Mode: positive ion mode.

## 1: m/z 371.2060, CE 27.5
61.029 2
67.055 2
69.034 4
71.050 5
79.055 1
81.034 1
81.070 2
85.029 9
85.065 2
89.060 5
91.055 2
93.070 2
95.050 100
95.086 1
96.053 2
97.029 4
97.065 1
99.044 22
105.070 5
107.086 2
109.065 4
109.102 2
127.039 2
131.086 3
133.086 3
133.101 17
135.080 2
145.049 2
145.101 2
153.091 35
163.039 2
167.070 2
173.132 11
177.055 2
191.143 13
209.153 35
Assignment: Likely formula C19H30O7 ([M+H]+, ion C19H31O7+). Confidence 0.97.
Peak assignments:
m/z 69.034 C4H5O+
m/z 71.050 C4H7O+
m/z 85.029 C4H5O2+
m/z 89.060 C4H9O2+
m/z 95.050 C6H7O+
m/z 97.029 C5H5O2+
m/z 99.044 C5H7O2+
m/z 105.070 C8H9+
m/z 109.065 C7H9O+
m/z 133.101 C10H13+
m/z 153.091 C9H13O2+
m/z 173.132 C13H17+
m/z 191.143 C13H19O+
m/z 209.153 C13H21O2+

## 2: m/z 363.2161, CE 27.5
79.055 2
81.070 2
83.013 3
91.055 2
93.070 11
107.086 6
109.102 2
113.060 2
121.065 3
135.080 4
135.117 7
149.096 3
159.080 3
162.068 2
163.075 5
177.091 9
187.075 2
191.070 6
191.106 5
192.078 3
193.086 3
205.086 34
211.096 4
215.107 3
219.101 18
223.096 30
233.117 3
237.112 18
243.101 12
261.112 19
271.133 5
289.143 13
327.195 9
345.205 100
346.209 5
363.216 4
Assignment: Likely formula C21H30O5 ([M+H]+, ion C21H31O5+). Confidence 0.96.
Peak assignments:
m/z 93.070 C7H9+
m/z 107.086 C8H11+
m/z 135.117 C10H15+
m/z 163.075 C10H11O2+
m/z 177.091 C11H13O2+
m/z 191.070 C11H11O3+
m/z 191.106 C12H15O2+
m/z 205.086 C12H13O3+
m/z 211.096 C11H15O4+
m/z 219.101 C13H15O3+
m/z 223.096 C12H15O4+
m/z 237.112 C13H17O4+
m/z 261.112 C15H17O4+
m/z 289.143 C17H21O4+ loss of C4H10O
m/z 327.195 C21H27O3+ loss of 2 H2O
m/z 345.205 C21H29O4+ loss of H2O
m/z 363.216 precursor

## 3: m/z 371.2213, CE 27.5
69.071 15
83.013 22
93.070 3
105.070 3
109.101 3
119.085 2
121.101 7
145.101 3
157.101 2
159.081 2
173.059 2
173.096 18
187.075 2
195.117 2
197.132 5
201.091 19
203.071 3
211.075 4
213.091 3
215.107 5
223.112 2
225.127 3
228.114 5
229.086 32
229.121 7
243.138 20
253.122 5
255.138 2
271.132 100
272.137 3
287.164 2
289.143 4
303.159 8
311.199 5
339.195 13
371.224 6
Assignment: Composition C23H31O4+; not identified further. Confidence 0.94.
Peak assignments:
m/z 69.071 C5H9+
m/z 83.013 C4H3O2+
m/z 121.101 C9H13+
m/z 173.096 C12H13O+
m/z 197.132 C15H17+
m/z 201.091 C13H13O2+
m/z 215.107 C14H15O2+
m/z 229.086 C14H13O3+
m/z 243.138 C16H19O2+
m/z 253.122 C17H17O2+
m/z 271.132 C17H19O3+
m/z 303.159 C18H23O4+ loss of C5H8
m/z 339.195 C22H27O3+ loss of CH4O
m/z 371.224 precursor

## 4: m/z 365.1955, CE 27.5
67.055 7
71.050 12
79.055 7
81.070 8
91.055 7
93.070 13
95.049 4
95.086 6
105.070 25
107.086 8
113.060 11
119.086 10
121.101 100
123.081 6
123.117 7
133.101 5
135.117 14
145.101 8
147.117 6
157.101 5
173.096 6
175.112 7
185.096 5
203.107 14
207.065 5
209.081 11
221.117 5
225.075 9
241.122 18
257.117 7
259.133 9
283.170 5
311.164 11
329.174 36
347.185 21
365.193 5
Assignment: Likely formula C20H28O6 ([M+H]+, ion C20H29O6+). Confidence 0.84.
Candidates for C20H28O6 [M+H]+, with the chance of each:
CC(C)C(=O)C1=C(O)C2(O)C(=O)CC3C(C)(C)C(C(C)(C)O)CC32C1=O, p=0.28
none of these, p=0.72
Peak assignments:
m/z 67.055 C5H7+
m/z 71.050 C4H7O+
m/z 79.055 C6H7+
m/z 81.070 C6H9+
m/z 91.055 C7H7+
m/z 93.070 C7H9+
m/z 95.049 C6H7O+
m/z 95.086 C7H11+
m/z 105.070 C8H9+
m/z 107.086 C8H11+
m/z 113.060 C6H9O2+
m/z 119.086 C9H11+
m/z 121.101 C9H13+
m/z 123.081 C8H11O+
m/z 123.117 C9H15+
m/z 133.101 C10H13+
m/z 135.117 C10H15+
m/z 145.101 C11H13+
m/z 147.117 C11H15+
m/z 157.101 C12H13+
m/z 173.096 C12H13O+
m/z 175.112 C12H15O+
m/z 185.096 C13H13O+
m/z 203.107 C13H15O2+
m/z 207.065 C11H11O4+
m/z 209.081 C11H13O4+
m/z 221.117 C13H17O3+
m/z 259.133 C16H19O3+
m/z 283.170 C19H23O2+ loss of CH6O4
m/z 311.164 C20H23O3+ loss of 3 H2O
m/z 329.174 C20H25O4+ loss of 2 H2O
m/z 347.185 C20H27O5+ loss of H2O
m/z 365.193 precursor

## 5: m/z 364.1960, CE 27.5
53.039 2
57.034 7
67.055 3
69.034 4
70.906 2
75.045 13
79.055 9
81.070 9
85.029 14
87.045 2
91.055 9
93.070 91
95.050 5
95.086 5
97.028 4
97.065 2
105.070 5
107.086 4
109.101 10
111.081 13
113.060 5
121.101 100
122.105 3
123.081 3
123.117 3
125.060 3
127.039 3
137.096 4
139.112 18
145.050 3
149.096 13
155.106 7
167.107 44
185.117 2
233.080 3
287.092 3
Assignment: [(2S,3R,4S,5S,6R)-3,4,5-trihydroxy-6-(hydroxymethyl)oxan-2-yl] (2E,6E)-8-hydroxy-2,6-dimethylocta-2,6-dienoate, C16H26O8, [M+NH4]+, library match (level 2). SMILES OC1C(O)C(CO)OC(OC(=O)C(C)=CCCC(C)=CCO)C1O Stereochemistry is not determined. Belongs to Prenol lipids.
Peak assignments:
m/z 57.034 C3H5O+
m/z 69.034 C4H5O+
m/z 75.045 C3H7O2+
m/z 79.055 C6H7+
m/z 81.070 C6H9+
m/z 85.029 C4H5O2+
m/z 87.045 C4H7O2+
m/z 91.055 C7H7+
m/z 93.070 C7H9+
m/z 95.050 C6H7O+
m/z 95.086 C7H11+
m/z 97.028 C5H5O2+
m/z 97.065 C6H9O+
m/z 105.070 C8H9+
m/z 107.086 C8H11+
m/z 111.081 C7H11O+
m/z 121.101 C9H13+
m/z 123.081 C8H11O+
m/z 123.117 C9H15+
m/z 125.060 C7H9O2+
m/z 127.039 C6H7O3+
m/z 139.112 C9H15O+
m/z 145.050 C6H9O4+
m/z 149.096 C10H13O+
m/z 167.107 C10H15O2+

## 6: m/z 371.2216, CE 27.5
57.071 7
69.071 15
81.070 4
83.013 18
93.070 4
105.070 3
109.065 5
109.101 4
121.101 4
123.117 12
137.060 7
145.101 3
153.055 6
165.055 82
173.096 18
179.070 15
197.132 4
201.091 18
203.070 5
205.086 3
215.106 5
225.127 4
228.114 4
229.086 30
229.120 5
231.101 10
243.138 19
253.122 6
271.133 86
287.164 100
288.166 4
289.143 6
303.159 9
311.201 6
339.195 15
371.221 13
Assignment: Composition C23H31O4+; not identified further. Confidence 0.90.
Peak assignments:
m/z 57.071 C4H9+
m/z 69.071 C5H9+
m/z 81.070 C6H9+
m/z 83.013 C4H3O2+
m/z 109.065 C7H9O+
m/z 121.101 C9H13+
m/z 123.117 C9H15+
m/z 137.060 C8H9O2+
m/z 153.055 C8H9O3+
m/z 165.055 C9H9O3+
m/z 173.096 C12H13O+
m/z 179.070 C10H11O3+
m/z 201.091 C13H13O2+
m/z 203.070 C12H11O3+
m/z 215.106 C14H15O2+
m/z 229.086 C14H13O3+
m/z 231.101 C14H15O3+
m/z 243.138 C16H19O2+
m/z 253.122 C17H17O2+
m/z 271.133 C17H19O3+
m/z 287.164 C18H23O3+ loss of C5H8O
m/z 289.143 C17H21O4+ loss of C6H10
m/z 303.159 C18H23O4+ loss of C5H8
m/z 311.201 C21H27O2+ loss of C2H4O2
m/z 339.195 C22H27O3+ loss of CH4O
m/z 371.221 precursor

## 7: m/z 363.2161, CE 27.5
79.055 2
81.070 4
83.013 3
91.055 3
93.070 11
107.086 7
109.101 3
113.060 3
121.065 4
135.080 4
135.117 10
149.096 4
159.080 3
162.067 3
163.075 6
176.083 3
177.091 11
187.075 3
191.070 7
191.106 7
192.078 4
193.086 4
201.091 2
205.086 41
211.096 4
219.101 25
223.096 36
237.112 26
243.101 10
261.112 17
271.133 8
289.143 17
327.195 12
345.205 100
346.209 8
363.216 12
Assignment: Likely formula C21H30O5 ([M+H]+, ion C21H31O5+). Confidence 0.96.
Peak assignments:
m/z 93.070 C7H9+
m/z 107.086 C8H11+
m/z 121.065 C8H9O+
m/z 135.080 C9H11O+
m/z 135.117 C10H15+
m/z 163.075 C10H11O2+
m/z 177.091 C11H13O2+
m/z 191.070 C11H11O3+
m/z 191.106 C12H15O2+
m/z 205.086 C12H13O3+
m/z 211.096 C11H15O4+
m/z 219.101 C13H15O3+
m/z 223.096 C12H15O4+
m/z 237.112 C13H17O4+
m/z 261.112 C15H17O4+
m/z 289.143 C17H21O4+ loss of C4H10O
m/z 327.195 C21H27O3+ loss of 2 H2O
m/z 345.205 C21H29O4+ loss of H2O
m/z 363.216 precursor

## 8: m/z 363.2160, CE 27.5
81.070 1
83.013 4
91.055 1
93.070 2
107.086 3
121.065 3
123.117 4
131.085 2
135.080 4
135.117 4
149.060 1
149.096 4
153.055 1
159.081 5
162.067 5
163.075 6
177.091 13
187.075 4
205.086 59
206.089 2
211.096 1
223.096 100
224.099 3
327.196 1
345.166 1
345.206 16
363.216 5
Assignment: Composition C21H31O5+; not identified further. Confidence 1.00.
Peak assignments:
m/z 123.117 C9H15+
m/z 135.117 C10H15+
m/z 159.081 C11H11O+
m/z 163.075 C10H11O2+
m/z 177.091 C11H13O2+
m/z 187.075 C12H11O2+
m/z 205.086 C12H13O3+
m/z 223.096 C12H15O4+
m/z 345.206 C21H29O4+ loss of H2O
m/z 363.216 precursor

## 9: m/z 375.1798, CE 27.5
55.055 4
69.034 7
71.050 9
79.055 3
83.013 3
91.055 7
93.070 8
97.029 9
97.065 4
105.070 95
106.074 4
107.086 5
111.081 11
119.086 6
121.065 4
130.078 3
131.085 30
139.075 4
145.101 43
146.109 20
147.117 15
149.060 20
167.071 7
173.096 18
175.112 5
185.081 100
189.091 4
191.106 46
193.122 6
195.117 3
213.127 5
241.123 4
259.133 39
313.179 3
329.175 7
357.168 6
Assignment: Composition C21H27O6+; not identified further. Confidence 1.00.
Peak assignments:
m/z 69.034 C4H5O+
m/z 71.050 C4H7O+
m/z 91.055 C7H7+
m/z 93.070 C7H9+
m/z 97.029 C5H5O2+
m/z 97.065 C6H9O+
m/z 105.070 C8H9+
m/z 107.086 C8H11+
m/z 111.081 C7H11O+
m/z 119.086 C9H11+
m/z 121.065 C8H9O+
m/z 131.085 C10H11+
m/z 145.101 C11H13+
m/z 146.109 C11H14+•
m/z 147.117 C11H15+
m/z 149.060 C9H9O2+
m/z 167.071 C9H11O3+
m/z 173.096 C12H13O+
m/z 175.112 C12H15O+
m/z 185.081 C9H13O4+
m/z 191.106 C12H15O2+
m/z 193.122 C12H17O2+
m/z 213.127 C15H17O+
m/z 259.133 C16H19O3+
m/z 329.175 C20H25O4+ loss of CH2O2

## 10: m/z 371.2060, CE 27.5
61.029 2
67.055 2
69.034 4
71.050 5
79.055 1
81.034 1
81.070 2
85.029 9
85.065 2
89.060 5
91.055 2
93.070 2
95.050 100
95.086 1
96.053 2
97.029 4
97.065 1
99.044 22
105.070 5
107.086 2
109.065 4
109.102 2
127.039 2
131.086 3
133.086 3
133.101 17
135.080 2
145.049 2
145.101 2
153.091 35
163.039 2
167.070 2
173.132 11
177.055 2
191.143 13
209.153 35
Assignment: Likely formula C19H30O7 ([M+H]+, ion C19H31O7+). Confidence 0.97.
Peak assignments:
m/z 69.034 C4H5O+
m/z 71.050 C4H7O+
m/z 85.029 C4H5O2+
m/z 89.060 C4H9O2+
m/z 95.050 C6H7O+
m/z 97.029 C5H5O2+
m/z 99.044 C5H7O2+
m/z 105.070 C8H9+
m/z 109.065 C7H9O+
m/z 133.101 C10H13+
m/z 153.091 C9H13O2+
m/z 173.132 C13H17+
m/z 191.143 C13H19O+
m/z 209.153 C13H21O2+

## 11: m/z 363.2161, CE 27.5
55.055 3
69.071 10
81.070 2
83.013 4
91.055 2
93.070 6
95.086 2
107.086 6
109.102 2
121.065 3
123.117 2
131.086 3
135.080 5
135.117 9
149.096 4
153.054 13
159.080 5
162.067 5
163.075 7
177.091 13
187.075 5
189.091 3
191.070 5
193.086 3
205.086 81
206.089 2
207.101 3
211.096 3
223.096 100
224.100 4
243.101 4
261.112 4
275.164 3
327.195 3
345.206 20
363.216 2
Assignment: Composition C21H31O5+; not identified further. Confidence 1.00.
Peak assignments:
m/z 69.071 C5H9+
m/z 83.013 C4H3O2+
m/z 93.070 C7H9+
m/z 107.086 C8H11+
m/z 135.080 C9H11O+
m/z 135.117 C10H15+
m/z 149.096 C10H13O+
m/z 153.054 C8H9O3+
m/z 159.080 C11H11O+
m/z 163.075 C10H11O2+
m/z 177.091 C11H13O2+
m/z 187.075 C12H11O2+
m/z 191.070 C11H11O3+
m/z 205.086 C12H13O3+
m/z 223.096 C12H15O4+
m/z 345.206 C21H29O4+ loss of H2O
m/z 363.216 precursor

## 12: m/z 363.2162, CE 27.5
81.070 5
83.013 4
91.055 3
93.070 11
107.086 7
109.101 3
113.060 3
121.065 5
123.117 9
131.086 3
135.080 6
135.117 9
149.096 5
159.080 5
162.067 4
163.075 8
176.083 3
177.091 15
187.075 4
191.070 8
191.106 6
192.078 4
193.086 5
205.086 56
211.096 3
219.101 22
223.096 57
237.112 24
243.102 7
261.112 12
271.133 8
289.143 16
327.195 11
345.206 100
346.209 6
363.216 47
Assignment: Composition C21H31O5+; not identified further. Confidence 1.00.
Peak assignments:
m/z 81.070 C6H9+
m/z 93.070 C7H9+
m/z 107.086 C8H11+
m/z 121.065 C8H9O+
m/z 123.117 C9H15+
m/z 135.080 C9H11O+
m/z 135.117 C10H15+
m/z 149.096 C10H13O+
m/z 159.080 C11H11O+
m/z 163.075 C10H11O2+
m/z 177.091 C11H13O2+
m/z 191.070 C11H11O3+
m/z 191.106 C12H15O2+
m/z 193.086 C11H13O3+
m/z 205.086 C12H13O3+
m/z 219.101 C13H15O3+
m/z 223.096 C12H15O4+
m/z 237.112 C13H17O4+
m/z 261.112 C15H17O4+
m/z 289.143 C17H21O4+ loss of C4H10O
m/z 327.195 C21H27O3+ loss of 2 H2O
m/z 345.206 C21H29O4+ loss of H2O
m/z 363.216 precursor

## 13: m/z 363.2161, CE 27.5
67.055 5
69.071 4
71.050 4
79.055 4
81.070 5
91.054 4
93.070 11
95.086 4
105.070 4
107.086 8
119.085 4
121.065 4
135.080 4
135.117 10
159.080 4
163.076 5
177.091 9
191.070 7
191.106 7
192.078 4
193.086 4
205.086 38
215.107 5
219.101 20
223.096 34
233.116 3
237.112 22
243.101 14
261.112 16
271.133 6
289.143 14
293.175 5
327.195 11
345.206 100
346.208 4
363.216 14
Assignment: Composition C21H31O5+; not identified further. Confidence 1.00.
Peak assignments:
m/z 67.055 C5H7+
m/z 81.070 C6H9+
m/z 91.054 C7H7+
m/z 93.070 C7H9+
m/z 107.086 C8H11+
m/z 135.117 C10H15+
m/z 159.080 C11H11O+
m/z 163.076 C10H11O2+
m/z 177.091 C11H13O2+
m/z 191.070 C11H11O3+
m/z 191.106 C12H15O2+
m/z 205.086 C12H13O3+
m/z 215.107 C14H15O2+
m/z 219.101 C13H15O3+
m/z 223.096 C12H15O4+
m/z 237.112 C13H17O4+
m/z 261.112 C15H17O4+
m/z 289.143 C17H21O4+ loss of C4H10O
m/z 293.175 C17H25O4+ loss of C4H6O
m/z 327.195 C21H27O3+ loss of 2 H2O
m/z 345.206 C21H29O4+ loss of H2O
m/z 363.216 precursor

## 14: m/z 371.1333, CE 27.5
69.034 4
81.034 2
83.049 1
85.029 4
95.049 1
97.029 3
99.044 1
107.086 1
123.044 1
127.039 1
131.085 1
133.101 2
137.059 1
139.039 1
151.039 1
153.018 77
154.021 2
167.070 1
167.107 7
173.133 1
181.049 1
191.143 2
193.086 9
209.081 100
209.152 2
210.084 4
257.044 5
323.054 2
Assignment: Likely formula C17H22O9 ([M+H]+, ion C17H23O9+). Confidence 0.97.
Peak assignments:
m/z 85.029 C4H5O2+
m/z 153.018 C7H5O4+
m/z 167.107 C10H15O2+
m/z 193.086 C11H13O3+
m/z 209.081 C11H13O4+

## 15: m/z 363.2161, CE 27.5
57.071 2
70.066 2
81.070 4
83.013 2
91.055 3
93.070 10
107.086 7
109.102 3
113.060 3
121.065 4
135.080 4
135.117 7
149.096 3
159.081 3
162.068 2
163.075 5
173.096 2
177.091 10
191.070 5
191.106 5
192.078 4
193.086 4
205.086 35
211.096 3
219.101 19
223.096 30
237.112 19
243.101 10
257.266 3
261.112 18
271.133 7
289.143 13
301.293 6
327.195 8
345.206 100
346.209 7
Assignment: Composition C21H31O5+; not identified further. Confidence 1.00.
Peak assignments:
m/z 93.070 C7H9+
m/z 107.086 C8H11+
m/z 135.080 C9H11O+
m/z 135.117 C10H15+
m/z 163.075 C10H11O2+
m/z 177.091 C11H13O2+
m/z 191.070 C11H11O3+
m/z 191.106 C12H15O2+
m/z 205.086 C12H13O3+
m/z 219.101 C13H15O3+
m/z 223.096 C12H15O4+
m/z 237.112 C13H17O4+
m/z 261.112 C15H17O4+
m/z 289.143 C17H21O4+ loss of C4H10O
m/z 327.195 C21H27O3+ loss of 2 H2O
m/z 345.206 C21H29O4+ loss of H2O

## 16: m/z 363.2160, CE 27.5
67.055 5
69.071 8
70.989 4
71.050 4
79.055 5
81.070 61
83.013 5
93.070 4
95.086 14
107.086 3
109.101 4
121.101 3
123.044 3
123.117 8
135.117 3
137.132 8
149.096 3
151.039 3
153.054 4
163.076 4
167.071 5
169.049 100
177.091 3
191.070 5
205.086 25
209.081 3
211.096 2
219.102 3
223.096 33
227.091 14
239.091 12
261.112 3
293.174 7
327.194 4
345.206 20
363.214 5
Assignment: Composition C21H31O5+; not identified further. Confidence 0.99.
Peak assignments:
m/z 67.055 C5H7+
m/z 69.071 C5H9+
m/z 71.050 C4H7O+
m/z 79.055 C6H7+
m/z 81.070 C6H9+
m/z 83.013 C4H3O2+
m/z 93.070 C7H9+
m/z 95.086 C7H11+
m/z 109.101 C8H13+
m/z 123.117 C9H15+
m/z 137.132 C10H17+
m/z 167.071 C9H11O3+
m/z 169.049 C8H9O4+
m/z 191.070 C11H11O3+
m/z 205.086 C12H13O3+
m/z 223.096 C12H15O4+
m/z 227.091 C11H15O5+
m/z 239.091 C12H15O5+
m/z 293.174 C17H25O4+ loss of C4H6O
m/z 345.206 C21H29O4+ loss of H2O
m/z 363.214 precursor

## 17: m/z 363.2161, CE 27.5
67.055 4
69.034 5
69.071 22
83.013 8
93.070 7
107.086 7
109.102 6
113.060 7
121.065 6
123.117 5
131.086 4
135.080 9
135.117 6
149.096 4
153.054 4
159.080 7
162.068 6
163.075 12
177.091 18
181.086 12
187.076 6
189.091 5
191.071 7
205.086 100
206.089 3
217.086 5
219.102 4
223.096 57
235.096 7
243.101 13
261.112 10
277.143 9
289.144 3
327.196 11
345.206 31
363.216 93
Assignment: Composition C21H31O5+; not identified further. Confidence 1.00.
Peak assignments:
m/z 69.034 C4H5O+
m/z 69.071 C5H9+
m/z 83.013 C4H3O2+
m/z 93.070 C7H9+
m/z 107.086 C8H11+
m/z 109.102 C8H13+
m/z 113.060 C6H9O2+
m/z 121.065 C8H9O+
m/z 123.117 C9H15+
m/z 135.080 C9H11O+
m/z 135.117 C10H15+
m/z 149.096 C10H13O+
m/z 153.054 C8H9O3+
m/z 159.080 C11H11O+
m/z 163.075 C10H11O2+
m/z 177.091 C11H13O2+
m/z 181.086 C10H13O3+
m/z 187.076 C12H11O2+
m/z 189.091 C12H13O2+
m/z 191.071 C11H11O3+
m/z 205.086 C12H13O3+
m/z 217.086 C13H13O3+
m/z 219.102 C13H15O3+
m/z 223.096 C12H15O4+
m/z 235.096 C13H15O4+
m/z 261.112 C15H17O4+
m/z 277.143 C16H21O4+ loss of C5H10O
m/z 327.196 C21H27O3+ loss of 2 H2O
m/z 345.206 C21H29O4+ loss of H2O
m/z 363.216 precursor

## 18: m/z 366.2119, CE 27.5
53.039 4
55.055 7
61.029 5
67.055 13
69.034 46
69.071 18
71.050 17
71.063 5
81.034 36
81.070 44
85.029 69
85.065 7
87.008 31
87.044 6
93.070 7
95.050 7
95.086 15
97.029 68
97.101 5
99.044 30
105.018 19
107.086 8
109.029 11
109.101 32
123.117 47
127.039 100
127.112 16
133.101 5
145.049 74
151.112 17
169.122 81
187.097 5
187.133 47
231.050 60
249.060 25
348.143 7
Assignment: Likely formula C16H28O8 ([M+NH4]+, ion C16H32NO8+). Confidence 0.96.
Peak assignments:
m/z 53.039 C4H5+
m/z 55.055 C4H7+
m/z 61.029 C2H5O2+
m/z 67.055 C5H7+
m/z 69.034 C4H5O+
m/z 69.071 C5H9+
m/z 71.050 C4H7O+
m/z 81.034 C5H5O+
m/z 81.070 C6H9+
m/z 85.029 C4H5O2+
m/z 85.065 C5H9O+
m/z 87.008 C3H3O3+
m/z 87.044 C4H7O2+
m/z 93.070 C7H9+
m/z 95.050 C6H7O+
m/z 95.086 C7H11+
m/z 97.029 C5H5O2+
m/z 97.101 C7H13+
m/z 99.044 C5H7O2+
m/z 105.018 C3H5O4+
m/z 107.086 C8H11+
m/z 109.029 C6H5O2+
m/z 109.101 C8H13+
m/z 123.117 C9H15+
m/z 127.039 C6H7O3+
m/z 127.112 C8H15O+
m/z 133.101 C10H13+
m/z 145.049 C6H9O4+
m/z 151.112 C10H15O+
m/z 169.122 C10H17O2+
m/z 187.097 C9H15O4+
m/z 187.133 C10H19O3+

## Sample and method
Study organism: Hypericum longistylum
Instrument: Q Exactive
Project: Reference metabolome of Hypericum longistylum, several tissues, redundant spectra removed
